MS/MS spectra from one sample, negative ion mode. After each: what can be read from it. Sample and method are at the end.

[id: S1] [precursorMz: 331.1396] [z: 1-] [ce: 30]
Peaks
57.0347   9 = C3H5O-
59.0138   100 = C2H3O2-
61.9177   8
71.1004   9
142.0608   9
260.8335   9
271.1196   16 = C13H19O6- (C2H4O2 lost)
310.2447   10
-> Ion formula C15H23O8-; adduct and structure open. tR 13.7 min.

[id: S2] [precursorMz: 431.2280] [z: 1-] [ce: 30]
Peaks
57.0345   33 = C3H5O-
59.0138   100 = C2H3O2-
87.0085   34 = C3H3O3-
119.9124   31
249.8452   25
310.1213   33
-> Ion formula C21H35O9-; adduct and structure open. tR 13.7 min.

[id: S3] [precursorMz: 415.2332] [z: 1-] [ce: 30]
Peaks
57.0723   17
59.0138   100 = C2H3O2-
87.0090   21 = C3H3O3-
118.9721   15
143.0713   24 = C7H11O3-
284.3123   15
391.4253   14
-> Ion formula C21H35O8-; adduct and structure open. tR 13.7 min.

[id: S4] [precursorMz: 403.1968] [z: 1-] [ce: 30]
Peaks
59.0137   100 = C2H3O2-
89.9795   19
97.0659   42 = C6H9O-
113.0613   21 = C6H9O2-
114.0064   20
233.2114   20
403.1941   22 = precursor
-> Ion formula C19H31O9-; adduct and structure open. tR 13.7 min.

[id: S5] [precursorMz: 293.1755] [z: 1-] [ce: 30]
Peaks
125.1304   29
193.1604   100 = C13H21O-
246.0219   38
249.1851   59 = C16H25O2- (CO2 lost)
264.1693   34
293.1766   62 = precursor
-> Ion formula C17H25O4-; adduct and structure open. tR 13.7 min.

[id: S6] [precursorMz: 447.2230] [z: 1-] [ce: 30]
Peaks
59.0139   100 = C2H3O2-
75.9144   35
87.0081   43 = C3H3O3-
113.0613   36 = C6H9O2-
351.2446   30
-> Ion formula C21H35O10-; adduct and structure open. tR 13.7 min.

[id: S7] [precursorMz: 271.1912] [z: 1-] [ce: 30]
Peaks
59.0138   56 = C2H3O2-
87.0086   55 = C3H3O3-
192.8378   29
253.1787   30
271.1923   100 = precursor
-> Ion formula C15H27O4-; adduct and structure open. tR 13.7 min.

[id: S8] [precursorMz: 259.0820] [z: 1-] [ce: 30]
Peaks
59.0136   66 = C2H3O2-
87.0085   100 = C3H3O3-
87.0448   13 = C4H7O2-
99.0454   18 = C5H7O2-
143.0717   12 = C7H11O3-
220.1219   12
-> Ion formula C11H15O7-; adduct and structure open. tR 13.7 min.

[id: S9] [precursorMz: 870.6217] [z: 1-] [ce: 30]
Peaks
168.0437   3
281.2486   58 = C18H33O2-
282.2517   4
307.2641   100 = C20H35O2-
308.2676   7
309.2787   4
506.3221   4
796.5854   25 = C45H83NO8P- (C3H6O2 lost)
797.5909   3
-> [M+CH3COO]- of PC 18:1_20:2, C46H86NO8P (rule-based lipid annotation). tR 13.7 min.

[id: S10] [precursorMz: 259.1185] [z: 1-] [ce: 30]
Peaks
52.0083   13
55.0864   12
57.0347   12 = C3H5O-
59.0139   55 = C2H3O2-
73.0295   15 = C3H5O2-
87.0085   86 = C3H3O3-
99.0453   19 = C5H7O2-
113.0609   17 = C6H9O2-
143.0718   17 = C7H11O3-
153.0922   14 = C9H13O2-
155.0782   13
161.0457   12 = C6H9O5- (C6H10O lost)
174.2087   14
259.1197   100 = precursor
-> Ion formula C12H19O6-; adduct and structure open. tR 13.7 min.

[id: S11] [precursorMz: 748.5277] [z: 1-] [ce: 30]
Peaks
140.0118   4 = C2H7NO4P-
196.0380   3
203.1810   5 = C15H23-
257.2274   23 = C19H29-
301.2173   100 = C20H29O2-
302.2203   7
446.3051   8 = C23H45NO5P-
464.3148   23 = C23H47NO6P-
748.5296   11 = precursor
-> Ion formula C43H75NO7P-; adduct and structure open. Likely class: Glycerophospholipids. tR 13.7 min.

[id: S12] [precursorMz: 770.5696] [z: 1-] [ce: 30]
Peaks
168.0437   5 = C4H11NO4P-
267.2325   24 = C17H31O2-
281.2486   100 = C18H33O2-
282.2529   7
295.2644   27 = C19H35O2-
770.5734   9 = precursor
-> Likely formula C43H82NO8P ([M-H]-, ion C43H81NO8P-). Likely class: Glycerophospholipids. tR 13.7 min.

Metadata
Organism: Caenorhabditis elegans
Instrument: Thermo Orbitrap ID-X Tribrid
This injection: method: negative mode lipidomics, C18; material: whole worms (day 1 adults); time: day 1 adult; medium: NGM plates with OP50, 51 mM NaCl; genotype: osm-8(dr170) ptr-23(dr180) double mutant; chromatography: Reversed phase; Thermo Accucore Vanquish C18+ UHPLC (100 x 2.1mm, 1.5um)
Dataset: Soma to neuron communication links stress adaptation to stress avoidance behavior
